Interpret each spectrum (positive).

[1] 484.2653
strong (>30%): 484.2653 [precursor]
medium (5-30%): 271.1660 [C16H24NaO2+]
weak (<5%): 109.1008 123.1164 227.1996 236.0886 [C10H15NNaO4+] 253.1555 [C16H22NaO+] 272.1694 284.2576 [C17H34NO2+] 346.1599 370.1976 [C20H29NNaO4+ (C6H10O2 lost)] 396.2129 [C22H31NNaO4+ (C4H8O2 lost)] 448.2437 466.2552 [C26H37NNaO5+ (H2O lost)] 467.2681
-> Ion C26H39NNaO6+, likely [M+Na]+ of C26H39NO6; structure open. Estimated probability 0.92. Elutes at 6.2 min.

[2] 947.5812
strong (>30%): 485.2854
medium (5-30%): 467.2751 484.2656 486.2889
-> No confident match or formula. Elutes at 6.0 min.

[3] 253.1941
strong (>30%): 143.0852 [C11H11+ (C8H14 lost)] 253.1944 [precursor]
medium (5-30%): 157.1008 [C12H13+ (C7H12 lost)] 171.1163 [C13H15+ (C6H10 lost)] 212.1276
weak (<5%): 55.0544 67.0543 [C5H7+ (C14H18 lost)] 69.0698 [C5H9+ (C14H16 lost)] 81.0697 [C6H9+ (C13H16 lost)] 83.0853 [C6H11+ (C13H14 lost)] 93.0697 95.0852 [C7H11+ (C12H14 lost)] 97.1011 105.0696 [C8H9+ (C11H16 lost)] 107.0853 [C8H11+ (C11H14 lost)] 109.1009 [C8H13+ (C11H12 lost)] 119.0853 [C9H11+ (C10H14 lost)] 121.1010 [C9H13+ (C10H12 lost)] 129.0695 [C10H9+ (C9H16 lost)] 131.0852 [C10H11+ (C9H14 lost)] 133.1008 144.0886 145.1008 [C11H13+ (C8H12 lost)] 147.1166 [C11H15+ (C8H10 lost)] 159.1164 [C12H15+ (C7H10 lost)] 161.1319 [C12H17+ (C7H8 lost)] 169.1006 183.1164 [C14H15+ (C5H10 lost)] 185.1320 [C14H17+ (C5H8 lost)] 193.1217 197.1322 [C15H17+ (C4H8 lost)] 207.1375 211.1475 [C16H19+ (C3H6 lost)] 217.1219 235.1315 235.1683
-> The ion is C19H25+. Estimated probability 1.00. Elutes at 5.7 min.
Possible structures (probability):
- Dehydroepiandrosterone, CC12CCC3C(CC=C4CC(O)CCC43C)C1CCC2=O as [M+H-2H2O]+ (0.43)
- Cc1ccc2c(c1)C(O)CC1C2CCC2(C)CCCC12 as [M+H-H2O]+ (0.03)
- other (0.54)

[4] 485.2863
strong (>30%): 485.2854 [precursor]
medium (5-30%): 467.2751 [C27H40NaO5+ (H2O lost)]
weak (<5%): 221.0777 [C10H14NaO4+] 271.1662 [C16H24NaO2+] 468.2783
-> Ion C27H42NaO6+, likely [M+Na]+ of C27H42O6; structure open. Class: Steroids and steroid derivatives. Estimated probability 0.96. Elutes at 6.0 min.
Possible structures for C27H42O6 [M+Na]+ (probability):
- 3-dehydroecdysone, CC(C(O)CCC(C)(C)O)C1CCC2(O)C3=CC(=O)C4CC(=O)C(O)CC4(C)C3CCC12C (0.15)
- Podecdysone B, CC(C)(O)CCC(O)C(C)(O)C1CC=C2C3=C(CCC21C)C1(C)CC(O)C(O)CC1C(=O)C3 (0.07)
- shidasterone, CC1(C)CCC(C(C)(O)C2CCC3(O)C4=CC(=O)C5CC(O)C(O)CC5(C)C4CCC23C)O1 (0.06)
- other (0.72)

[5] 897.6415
strong (>30%): 253.1944 [C19H25+] 413.3035 [C27H41O3+] 431.3141 [C27H43O4+] 449.3251 [C27H45O5+]
medium (5-30%): 85.0645 [C5H9O+] 113.0594 [C6H9O2+] 143.1064 [C8H15O2+] 271.2049 [C19H27O+] 283.2412 [C21H31+] 377.2825 [C27H37O+] 395.2931 [C27H39O2+] 414.3069 450.3272 484.2651 [C25H40O9+•]
weak (<5%): 177.0875 207.0980 254.1973 269.1892 285.2207 373.2706 432.3181 436.2452 437.1933
-> The ion is C54H89O10+. Estimated probability 0.96. Elutes at 6.1 min.

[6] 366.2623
strong (>30%): 55.0544 [C4H7+] 67.0542 [C5H7+] 69.0698 [C5H9+] 71.0854 [C5H11+] 81.0697 [C6H9+] 93.0699 [C7H9+] 95.0854 [C7H11+] 105.0697 [C8H9+] 107.0853 [C8H11+] 109.1010 [C8H13+] 119.0853 [C9H11+] 121.1010 [C9H13+] 133.1009 [C10H13+] 135.1163 [C10H15+] 145.1009 [C11H13+] 147.1166 [C11H15+] 157.1008 [C12H13+] 159.1162 [C12H15+] 161.1320 [C12H17+] 163.1476 [C12H19+] 171.1165 [C13H15+ (C8H21NO4 lost)] 185.1322 [C14H17+ (C7H19NO4 lost)] 187.1478 [C14H19+ (C7H17NO4 lost)] 261.1843 [C17H25O2+ (C4H11NO2 lost)] 303.1955 [C19H27O3+ (C2H9NO lost)] 306.2779 349.2531
medium (5-30%): 79.0542 [C6H7+] 83.0855 [C6H11+] 125.0956 [C8H13O+] 131.0852 [C10H11+] 143.0856 [C11H11+] 149.1323 [C11H17+] 189.1272 [C13H17O+ (C8H19NO3 lost)] 201.1635 [C15H21+ (C6H15NO4 lost)] 243.1729
-> The ion is C21H36NO4+. Estimated probability 0.93. Elutes at 6.2 min.

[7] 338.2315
strong (>30%): 67.0542 [C5H7+] 81.0697 [C6H9+] 95.0853 [C7H11+] 109.1009 [C8H13+] 161.1320 [C12H17+ (C7H15NO4 lost)] 189.1269 [C13H17O+ (C6H15NO3 lost)] 243.1738 [C17H23O+ (C2H9NO3 lost)] 261.1842 [C17H25O2+ (C2H7NO2 lost)] 303.1945 [C19H27O3+ (H2O + NH3 lost)]
medium (5-30%): 55.0544 [C4H7+] 57.0337 [C3H5O+] 69.0698 [C5H9+] 79.0540 [C6H7+] 83.0853 [C6H11+] 91.0539 [C7H7+] 93.0697 [C7H9+] 97.1009 [C7H13+] 105.0696 [C8H9+] 107.0853 [C8H11+] 119.0852 [C9H11+] 121.1008 [C9H13+] 123.1164 [C9H15+] 133.1008 [C10H13+] 145.1007 [C11H13+ (C8H19NO4 lost)] 147.1163 [C11H15+ (C8H17NO4 lost)] 159.1164 [C12H15+ (C7H17NO4 lost)] 163.1476 [C12H19+ (C7H13NO4 lost)] 169.1007 [C13H13+ (C6H19NO4 lost)] 187.1113 215.1789 [C16H23+ (C3H9NO4 lost)] 225.1633 [C17H21+ (C2H11NO4 lost)] 231.1375 239.1787 [C18H23+ (CH9NO4 lost)] 257.1894 [C18H25O+ (CH7NO3 lost)] 285.1840 [C19H25O2+ (2 H2O + NH3 lost)] 321.2052 [C19H29O4+ (NH3 lost)]
-> Ion C19H32NO4+, likely [M+NH4]+ of C19H28O4; structure open. Estimated probability 0.98. Elutes at 6.1 min.

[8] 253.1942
strong (>30%): 143.0851 [C11H11+ (C8H14 lost)] 253.1943 [precursor]
medium (5-30%): 157.1007 [C12H13+ (C7H12 lost)] 171.1162 [C13H15+ (C6H10 lost)]
weak (<5%): 67.0542 69.0697 81.0697 [C6H9+ (C13H16 lost)] 83.0853 [C6H11+ (C13H14 lost)] 95.0853 [C7H11+ (C12H14 lost)] 105.0696 107.0853 109.1009 [C8H13+ (C11H12 lost)] 119.0852 121.1009 129.0695 [C10H9+ (C9H16 lost)] 131.0851 [C10H11+ (C9H14 lost)] 144.0885 145.1007 [C11H13+ (C8H12 lost)] 147.1165 [C11H15+ (C8H10 lost)] 159.1164 [C12H15+ (C7H10 lost)] 169.1006 183.1164 [C14H15+ (C5H10 lost)] 185.1320 [C14H17+ (C5H8 lost)] 197.1320 [C15H17+ (C4H8 lost)] 211.1474 [C16H19+ (C3H6 lost)] 212.1275
-> The ion is C19H25+. Estimated probability 1.00. Elutes at 6.1 min.
Possible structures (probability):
- CC12CCC(O)CC1=CCC1C2CCC23CC2=CCC13 as [M+H-H2O]+ (0.10)
- Dehydroepiandrosterone, CC12CCC3C(CC=C4CC(O)CCC43C)C1CCC2=O as [M+H-2H2O]+ (0.08)
- CC12C=CCC1C1C(O)C=C3CC(O)CCC3(C)C1CC2 as [M+H-2H2O]+ (in silico) (0.03)
- other (0.79)

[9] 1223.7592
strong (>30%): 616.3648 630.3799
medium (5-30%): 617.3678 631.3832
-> Unknown. Elutes at 5.8 min.

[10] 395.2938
strong (>30%): 85.0646 [C5H9O+] 253.1945 [C19H25+ (C8H14O2 lost)] 395.2933 [precursor]
medium (5-30%): 67.0542 [C5H7+] 69.0697 [C5H9+] 74.0963 81.0697 [C6H9+] 93.0696 [C7H9+] 95.0853 [C7H11+] 105.0696 [C8H9+] 107.0852 [C8H11+] 109.1009 [C8H13+] 113.0594 [C6H9O2+] 119.0852 [C9H11+] 121.1008 [C9H13+] 133.1008 [C10H13+] 135.1164 [C10H15+] 143.0851 [C11H11+] 145.1008 [C11H13+] 147.1165 [C11H15+] 149.1320 [C11H17+] 157.1007 [C12H13+] 159.1164 [C12H15+] 161.1320 [C12H17+] 171.1163 [C13H15+] 173.1319 [C13H17+] 185.1322 [C14H17+] 187.1477 [C14H19+] 197.1319 [C15H17+ (C12H22O2 lost)] 199.1475 [C15H19+ (C12H20O2 lost)] 211.1474 [C16H19+ (C11H20O2 lost)] 251.1788 [C19H23+ (C8H16O2 lost)] 254.1982 267.2100 [C20H27+ (C7H12O2 lost)] 281.2256 [C21H29+ (C6H10O2 lost)] 377.2834 [C27H37O+ (H2O lost)]
-> The ion is C27H39O2+. Estimated probability 1.00. Co-elutes with scan 5, which gives this ion as a fragment: possibly formed in the source. Elutes at 6.1 min.

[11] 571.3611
strong (>30%): 95.0853 [C7H11+] 141.0907 [C8H13O2+] 151.0750 [C9H11O2+] 187.0961 [C9H15O4+] 367.2619 [C25H35O2+] 385.2723 [C25H37O3+ (C9H14O4 lost)]
medium (5-30%): 81.0697 [C6H9+] 93.0697 [C7H9+] 99.0438 [C5H7O2+] 105.0697 [C8H9+] 107.0852 [C8H11+] 109.1010 [C8H13+] 119.0855 [C9H11+] 121.1009 [C9H13+] 123.0802 [C8H11O+] 123.1164 [C9H15+] 131.0853 [C10H11+] 133.1009 [C10H13+] 135.1165 [C10H15+] 145.1008 [C11H13+] 147.1165 [C11H15+] 149.1318 [C11H17+] 159.1167 [C12H15+] 161.1321 [C12H17+] 163.1479 [C12H19+] 169.0856 [C9H13O3+] 173.1321 [C13H17+] 177.0895 187.1477 [C14H19+] 189.1636 [C14H21+] 199.1477 [C15H19+] 201.1637 [C15H21+] 203.1787 [C15H23+] 205.1060 [C9H17O5+] 349.2511 [C25H33O+] 368.2652
-> The ion is C34H51O7+. Estimated probability 0.99. Elutes at 6.0 min.

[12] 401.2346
strong (>30%): 67.0542 [C5H7+] 81.0697 [C6H9+] 83.0853 [C6H11+] 86.9897 [C3H3OS+] 95.0853 [C7H11+] 105.0002 [C3H5O2S+] 109.1009 [C8H13+] 279.2311 [C18H31O2+ (C3H6O3S lost)]
medium (5-30%): 55.0544 [C4H7+] 58.9951 [C2H3S+] 69.0698 [C5H9+] 71.0854 [C5H11+] 93.0697 [C7H9+] 97.0105 [C5H5S+] 97.1011 [C7H13+] 99.0802 [C6H11O+] 101.0958 [C6H13O+] 105.0697 [C8H9+] 107.0853 [C8H11+] 119.0853 [C9H11+] 121.1008 [C9H13+] 123.1165 [C9H15+] 133.1007 [C10H13+] 135.1165 [C10H15+] 137.1322 [C10H17+] 145.1007 [C11H13+] 147.1165 [C11H15+] 149.1321 [C11H17+] 159.1163 [C12H15+] 161.1322 [C12H17+] 173.1320 [C13H17+] 187.1474 [C14H19+] 205.0888 [C9H17O3S+ (C12H20O2 lost)] 209.1533 [C13H21O2+ (C8H16O3S lost)] 384.3079 401.2331 [precursor]
-> Formula only (level 4): C21H36O5S, [M+H]+. Elutes at 6.3 min.

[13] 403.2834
strong (>30%): 95.0853 [C7H11+] 135.1165 [C10H15+] 403.2833 [precursor]
medium (5-30%): 67.0542 [C5H7+] 69.0698 [C5H9+] 81.0697 [C6H9+] 93.0697 [C7H9+] 105.0696 [C8H9+] 107.0852 [C8H11+] 109.1009 [C8H13+] 119.0852 [C9H11+] 121.1008 [C9H13+] 123.0801 [C8H11O+] 123.1165 [C9H15+] 133.1008 [C10H13+] 135.0802 145.1008 [C11H13+] 147.1165 [C11H15+] 149.0957 149.1321 [C11H17+] 151.1114 [C10H15O+] 159.1163 [C12H15+] 161.1320 [C12H17+] 163.1476 [C12H19+] 173.1320 [C13H17+] 175.1478 [C13H19+] 179.1060 [C11H15O2+] 185.1320 187.1476 [C14H19+] 189.1633 [C14H21+] 201.1632 [C15H21+] 233.1528 339.2671 [C24H35O+ (CH2O2 + H2O lost)] 357.2777 [C24H37O2+ (CH2O2 lost)] 367.2625 [C25H35O2+ (2 H2O lost)] 385.2723 [C25H37O3+ (H2O lost)]
-> Level 3: related to the [M+H-H2O]+ ion of Asiatic Acid, CC1CCC2(C(=O)O)CCC3(C)C(=CCC4C5(C)CC(O)C(O)C(C)(CO)C5CCC43C)C2C1C, with -C5H8 (-68.0626 Da). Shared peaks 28, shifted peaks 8. That gives C25H39O4+. The link is tentative. Elutes at 6.2 min.

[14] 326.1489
strong (>30%): 185.0705 [C11H9N2O+ (C7H11NO2 lost)] 213.0653 [C12H9N2O2+ (C6H11NO lost)] 280.1437 [C17H18N3O+ (CH2O2 lost)] 326.1489 [precursor]
medium (5-30%): 281.1469
weak (<5%): 224.0812
-> Ion C18H20N3O3+, likely [M+H]+ of C18H19N3O3; structure open. Estimated probability 1.00. Elutes at 5.9 min.
Possible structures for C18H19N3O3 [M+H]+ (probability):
- CCC(C)C(NC(=O)c1cc2c(cn1)[nH]c1ccccc12)C(=O)O (0.05)
- CC(C)CC(NC(=O)c1nccc2c1[nH]c1ccccc12)C(=O)O (in silico) (0.04)
- CC(C)CC(NC(=O)c1cc2c(cn1)[nH]c1ccccc12)C(=O)O (0.03)
- other (0.88)

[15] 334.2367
strong (>30%): 100.0391 [C4H6NO2+] 147.1164 [C11H15+ (C9H17NO3 lost)] 243.1737 [C17H23O+ (C3H9NO2 lost)] 316.2261 [C20H30NO2+ (H2O lost)]
medium (5-30%): 105.0695 [C8H9+] 118.0496 [C4H8NO3+] 119.0852 [C9H11+] 135.0801 [C9H11O+ (C11H21NO2 lost)] 145.1008 [C11H13+ (C9H19NO3 lost)] 155.0851 [C12H11+ (C8H21NO3 lost)] 161.1320 [C12H17+ (C8H15NO3 lost)] 169.1007 [C13H13+ (C7H19NO3 lost)] 171.1164 [C13H15+ (C7H17NO3 lost)] 185.1322 [C14H17+ (C6H15NO3 lost)] 187.1477 [C14H19+ (C6H13NO3 lost)] 189.1269 [C13H17O+ (C7H15NO2 lost)] 215.1789 [C16H23+ (C4H9NO3 lost)] 220.1690 [C14H22NO+ (C6H10O2 lost)] 225.1633 [C17H21+ (C3H11NO3 lost)] 236.1637 [C14H22NO2+ (C6H10O lost)] 239.1787 [C18H23+ (C2H9NO3 lost)] 241.1945 [C18H25+ (C2H7NO3 lost)] 244.1723 257.1894 [C18H25O+ (C2H7NO2 lost)] 259.2051 [C18H27O+ (C2H5NO2 lost)] 261.1843 [C17H25O2+ (C3H7NO lost)] 262.1804 [C16H24NO2+ (C4H8O lost)] 285.1841 [C19H25O2+ (CH7NO lost)] 298.2156 [C20H28NO+ (2 H2O lost)] 303.1944 [C19H27O3+ (CH5N lost)] 317.2296 334.2369 [precursor]
weak (<5%): 95.0853 [C7H11+] 109.1010 [C8H13+] 117.0695 [C9H9+] 201.1633 [C15H21+ (C5H11NO3 lost)]
-> The ion is C20H32NO3+. Estimated probability 0.99. Elutes at 6.0 min.

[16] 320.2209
strong (>30%): 161.1320 [C12H17+ (C7H13NO3 lost)] 173.1321 [C13H17+ (C6H13NO3 lost)] 243.1737 [C17H23O+ (C2H7NO2 lost)] 261.1844 [C17H25O2+ (C2H5NO lost)] 302.2105 [C19H28NO2+ (H2O lost)]
medium (5-30%): 86.0234 [C3H4NO2+] 91.0539 [C7H7+] 95.0854 [C7H11+] 105.0696 [C8H9+] 107.0852 [C8H11+] 109.1009 [C8H13+] 119.0852 [C9H11+] 121.1009 [C9H13+ (C10H17NO3 lost)] 145.1008 [C11H13+ (C8H17NO3 lost)] 147.1164 [C11H15+ (C8H15NO3 lost)] 155.0847 [C12H11+ (C7H19NO3 lost)] 161.0962 [C11H13O+ (C8H17NO2 lost)] 163.1479 [C12H19+ (C7H11NO3 lost)] 169.1006 [C13H13+ (C6H17NO3 lost)] 171.1164 [C13H15+ (C6H15NO3 lost)] 174.1355 185.1321 [C14H17+ (C5H13NO3 lost)] 189.1269 [C13H17O+ (C6H13NO2 lost)] 197.0441 215.1788 [C16H23+ (C3H7NO3 lost)] 217.1219 [C14H17O2+ (C5H13NO lost)] 225.1632 [C17H21+ (C2H9NO3 lost)] 231.1375 [C15H19O2+ (C4H11NO lost)] 239.1789 [C18H23+ (CH7NO3 lost)] 244.1773 246.0873 257.1891 [C18H25O+ (CH5NO2 lost)] 262.1887 273.1843 [C18H25O2+ (CH5NO lost)] 280.2631 285.1837 [C19H25O2+ (H2O + NH3 lost)]
-> The ion is C19H30NO3+. Estimated probability 0.99. Elutes at 5.7 min.

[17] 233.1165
strong (>30%): 139.0386 [C7H7O3+ (C7H10 lost)] 233.1164 [precursor]
medium (5-30%): 83.0489 [C5H7O+ (C9H10O2 lost)] 142.0774 [C11H10+•] 145.1008 [C11H13+ (C3H4O3 lost)] 155.0851 [C12H11+ (C2H6O3 lost)] 173.0956 [C12H13O+ (C2H4O2 lost)] 205.0855 [C12H13O3+ (C2H4 lost)] 205.1216 [C13H17O2+ (CO lost)] 215.0698
weak (<5%): 93.0697 [C7H9+ (C7H8O3 lost)] 105.0696 [C8H9+ (C6H8O3 lost)] 117.0696 [C9H9+ (C5H8O3 lost)] 119.0852 [C9H11+ (C5H6O3 lost)] 121.0645 [C8H9O+ (C6H8O2 lost)] 129.0697 [C10H9+ (C4H8O3 lost)] 131.0854 [C10H11+ (C4H6O3 lost)] 145.0647 [C10H9O+ (C4H8O2 lost)] 157.1008 [C12H13+ (C2H4O3 lost)] 159.0800 [C11H11O+ (C3H6O2 lost)] 159.1165 [C12H15+ (C2H2O3 lost)] 160.1196 161.1326 [C12H17+ (C2O3 lost)] 172.0876 174.1036 [C12H14O+•] 177.0908 [C11H13O2+ (C3H4O lost)] 177.1273 [C12H17O+ (C2O2 lost)] 187.0751 [C12H11O2+ (C2H6O lost)] 187.1113 [C13H15O+ (CH2O2 lost)] 187.1479 190.0621 190.0982 191.0694 [C11H11O3+ (C3H6 lost)] 201.0905 [C13H13O2+ (CH4O lost)] 215.1050 215.1423
-> The ion is C14H17O3+. Estimated probability 1.00. Elutes at 5.6 min.

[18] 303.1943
strong (>30%): 105.0696 [C8H9+ (C11H18O3 lost)] 113.0594 [C6H9O2+ (C13H18O lost)] 161.1320 [C12H17+ (C7H10O3 lost)] 243.1737 [C17H23O+ (C2H4O2 lost)] 303.1940 [precursor]
medium (5-30%): 81.0697 [C6H9+] 91.0539 [C7H7+] 95.0853 [C7H11+] 107.0852 [C8H11+ (C11H16O3 lost)] 109.1009 [C8H13+ (C11H14O3 lost)] 119.0852 [C9H11+ (C10H16O3 lost)] 121.1007 [C9H13+ (C10H14O3 lost)] 135.0801 [C9H11O+ (C10H16O2 lost)] 145.1008 [C11H13+ (C8H14O3 lost)] 147.0800 [C10H11O+ (C9H16O2 lost)] 147.1165 [C11H15+ (C8H12O3 lost)] 155.0850 [C12H11+ (C7H16O3 lost)] 159.1164 [C12H15+ (C7H12O3 lost)] 161.0960 [C11H13O+ (C8H14O2 lost)] 162.1355 169.1005 [C13H13+ (C6H14O3 lost)] 171.1162 [C13H15+ (C6H12O3 lost)] 173.1320 [C13H17+ (C6H10O3 lost)] 183.1162 [C14H15+ (C5H12O3 lost)] 187.1113 [C13H15O+ (C6H12O2 lost)] 187.1473 [C14H19+ (C5H8O3 lost)] 189.1269 [C13H17O+ (C6H10O2 lost)] 207.1010 [C12H15O3+ (C7H12 lost)] 215.1788 [C16H23+ (C3H4O3 lost)] 225.1632 [C17H21+ (C2H6O3 lost)] 231.1374 [C15H19O2+ (C4H8O lost)] 239.1787 [C18H23+ (CH2O2 + H2O lost)] 244.1775 257.1892 [C18H25O+ (CH2O2 lost)] 261.1843 [C17H25O2+ (C2H2O lost)] 285.1838 [C19H25O2+ (H2O lost)]
-> The ion is C19H27O3+. Estimated probability 1.00. Elutes at 6.1 min.

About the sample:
Species: Alternaria
Acquired on: Q Exactive
This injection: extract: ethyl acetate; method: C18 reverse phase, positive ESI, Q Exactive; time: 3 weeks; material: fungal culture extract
Dataset: Chemical and Genetic Fungal Diversity
Accession: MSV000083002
